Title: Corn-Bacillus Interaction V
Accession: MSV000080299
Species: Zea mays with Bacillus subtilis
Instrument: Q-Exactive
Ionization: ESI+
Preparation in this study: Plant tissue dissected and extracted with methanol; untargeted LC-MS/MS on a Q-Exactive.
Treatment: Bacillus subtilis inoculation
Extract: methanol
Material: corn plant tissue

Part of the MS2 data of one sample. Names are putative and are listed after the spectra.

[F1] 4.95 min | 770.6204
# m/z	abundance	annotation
81.0705	0.05	C6H9+
93.0705	0.03
94.0661	0.03
95.0862	0.07	C7H11+
96.0816	0.03
105.0704	0.02
107.0862	0.04	C8H11+
119.0867	0.03
121.1022	0.04	C9H13+
133.1021	0.03
184.0736	0.15	C9H12O4+•
195.0031	0.21
233.2287	0.02
245.2305	0.03
250.2571	0.11
262.2528	1.00	C18H32N+
263.2562	0.22
280.2668	0.08
572.5381	0.13
573.5547	0.08
574.5657	0.08
590.5580	0.03
[F2] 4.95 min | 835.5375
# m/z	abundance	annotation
79.0551	0.07	C6H7+
81.0701	0.38	C6H9+
83.0858	0.16	C6H11+
85.1014	0.13	C6H13+
93.0709	0.08	C7H9+
95.0856	0.42	C7H11+
97.1012	0.09	C7H13+
107.0862	0.05	C8H11+
109.1013	0.22	C8H13+
121.1026	0.07
123.1183	0.11
133.1020	0.04
135.1181	0.05
239.2405	0.08
263.2420	0.05
313.2736	0.18	C19H37O3+
314.2802	0.04
335.2628	0.05
447.3551	0.06
575.5035	1.00	C37H67O4+
576.5071	0.52
577.5215	0.08	C37H69O4+
[F3] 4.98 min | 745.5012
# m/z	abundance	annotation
79.0552	0.03
81.0708	0.18	C6H9+
83.0864	0.15	C6H11+
85.1018	0.06	C6H13+
91.0549	0.03
93.0705	0.05	C7H9+
95.0855	0.23	C7H11+
109.1020	0.05	C8H13+
111.1177	0.04
121.1026	0.05
123.1180	0.07
184.0762	0.05
195.0031	1.00	C3H9NaO6P+
196.0082	0.05
255.2131	0.04
313.2773	0.15
314.2806	0.04
472.1724	0.03
551.5139	0.05
573.4891	0.24
574.5008	0.19
575.5032	0.27
[F4] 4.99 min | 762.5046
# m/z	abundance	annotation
81.0700	0.46	C6H9+
83.0862	0.14	C6H11+
85.1018	0.13	C6H13+
93.0708	0.14	C7H9+
95.0855	0.50	C7H11+
97.1020	0.10	C7H13+
107.0862	0.11	C8H11+
109.1021	0.35	C8H13+
121.1023	0.12
135.1184	0.25
137.0600	0.52	C8H9O2+
184.0756	0.35	C12H10NO+
203.1809	0.10
231.1768	0.13
277.1801	0.69	C17H25O3+
295.1954	0.23
313.2784	0.39	C22H35N+•
573.4882	1.00	C37H65O4+ (C6H8NO4P lost)
574.4960	0.52
575.5032	0.91	C37H67O4+ (C6H6NO4P lost)
589.4467	0.51
621.4844	0.36
[F5] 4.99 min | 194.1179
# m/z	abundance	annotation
89.0598	0.01
95.0492	0.12	C6H7O+ (C5H9NO lost)
107.0493	0.04	C7H7O+ (C4H9NO lost)
113.9638	0.11
121.0287	0.01
122.0603	0.02	C7H8NO+ (C4H8O lost)
123.0440	0.01
123.0808	0.01
131.9743	0.05
135.0441	0.53	C8H7O2+ (C3H9N lost)
136.0477	0.06
139.0627	0.01
140.0708	0.02
149.0597	0.04	C9H9O2+ (C2H7N lost)
149.9616	0.01
150.0551	0.22	C8H8NO2+ (C3H8 lost)
167.0704	0.13
172.9776	0.01
178.0500	0.32
194.1177	1.00	C11H16NO2+ (precursor)
[F6] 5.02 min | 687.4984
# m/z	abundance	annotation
79.0552	0.07	C6H7+
81.0701	0.40	C6H9+
83.0856	0.16	C6H11+
85.1021	0.13	C6H13+
93.0700	0.11	C7H9+
95.0856	0.44	C7H11+
97.1014	0.10	C7H13+
107.0866	0.07
109.1013	0.22	C8H13+
113.0009	0.06
121.1027	0.06
123.1169	0.09	C9H15+
169.0264	0.13	C4H10O5P+
184.0759	0.06
239.2407	0.07
263.2411	0.08
313.2737	0.09	C19H37O3+
447.3546	0.07
573.4839	0.12
574.4921	0.12
575.5035	1.00	C37H67O4+ (CH5O4P lost)
576.5078	0.50
[F7] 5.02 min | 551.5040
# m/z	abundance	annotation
81.0702	0.34	C6H9+
82.0742	0.05
83.0865	0.29	C6H11+
85.1015	0.39	C6H13+
95.0856	0.67	C7H11+
97.1020	0.11	C7H13+
109.1013	0.39	C8H13+
123.1181	0.07
137.1332	0.06	C10H17+
152.8292	0.04
171.0570	0.04
198.9772	0.06
239.2391	0.16
447.3553	0.06
551.5034	1.00	C35H67O4+ (precursor)
[F8] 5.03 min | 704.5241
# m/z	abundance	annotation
79.0545	0.06	C6H7+
81.0701	0.29	C6H9+
83.0857	0.09	C6H11+
85.1013	0.08	C6H13+
93.0702	0.08	C7H9+
95.0856	0.33	C7H11+
96.0900	0.04
97.1014	0.06	C7H13+
109.1013	0.19	C8H13+
113.0012	0.03
121.1012	0.05	C9H13+
123.1169	0.09	C9H15+
133.1027	0.04
137.1344	0.05
169.0262	0.10	C4H10O5P+
239.2410	0.04
447.3568	0.04
574.4926	0.09
575.4201	0.04
575.5037	1.00	C37H67O4+ (CH8NO4P lost)
576.5068	0.50
577.5096	0.07

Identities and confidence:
F1 (770.6204): Likely formula C44H83NO9 ([M+H]+, ion C44H84NO9+). Likely class: Sphingolipids.
F2 (835.5375): Likely formula C43H79O13P ([M+H]+, ion C43H80O13P+). Likely class: Glycerophospholipids.
F3 (745.5012): Likely formula C38H75O10P ([M+Na]+, ion C38H75NaO10P+). Likely class: Glycerophospholipids.
F4 (762.5046): Formula only (level 4): ion C43H73NO8P+; adduct uncertain.
F5 (194.1179): Composition C11H16NO2+; not identified further.
F6 (687.4984): Likely formula C38H71O8P ([M+H]+, ion C38H72O8P+). Likely class: Glycerophospholipids.
Ranked candidates for C38H71O8P [M+H]+: CCCCCC=CCC=CCCCCCCCC(=O)OC(COC(=O)CCCCCCCCCCCCCCC)COP(=O)(O)OC, p=30%; CCCCCC=CCC=CCCCCCCCC(=O)OCC(COP(=O)(O)OC)OC(=O)CCCCCCCCCCCCCCC (in silico), p=5%; not listed, p=65%
F7 (551.5040): Composition C35H67O4+; not identified further. Likely class: Glycerolipids.
F8 (704.5241): Composition C38H75NO8P+; not identified further. Likely class: Glycerophospholipids. Confidence 0.97.
